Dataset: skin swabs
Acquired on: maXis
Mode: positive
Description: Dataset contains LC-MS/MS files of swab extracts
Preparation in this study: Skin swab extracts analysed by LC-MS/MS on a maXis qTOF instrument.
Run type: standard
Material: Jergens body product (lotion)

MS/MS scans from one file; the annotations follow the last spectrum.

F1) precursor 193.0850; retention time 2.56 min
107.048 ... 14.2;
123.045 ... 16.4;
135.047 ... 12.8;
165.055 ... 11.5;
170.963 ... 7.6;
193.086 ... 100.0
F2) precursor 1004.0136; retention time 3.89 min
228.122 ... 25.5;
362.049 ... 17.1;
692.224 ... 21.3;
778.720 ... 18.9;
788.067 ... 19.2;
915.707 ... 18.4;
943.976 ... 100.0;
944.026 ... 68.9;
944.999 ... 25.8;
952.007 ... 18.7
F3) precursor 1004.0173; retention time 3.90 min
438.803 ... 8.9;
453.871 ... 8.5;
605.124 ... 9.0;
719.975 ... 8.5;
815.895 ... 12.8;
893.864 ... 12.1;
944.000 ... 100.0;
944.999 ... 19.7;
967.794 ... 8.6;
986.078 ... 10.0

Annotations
F1 (193.0850): Ion C11H13O3+, likely [M+H]+ of C11H12O3; structure open.
Structure candidates for C11H12O3 [M+H]+, most likely first: Helional, CC(C=O)Cc1ccc2c(c1)OCO2 42%; CC(C=O)Cc1cc(O)c2c(c1O)C2 4%; none of these 54%
Peak formulas, by exact mass: 107.048 C7H7O+; 123.045 C7H7O2+; 165.055 C9H9O3+; 193.086 C11H13O3+ (precursor)
F2 (1004.0136): Unassigned.
F3 (1004.0173): No confident match or formula.
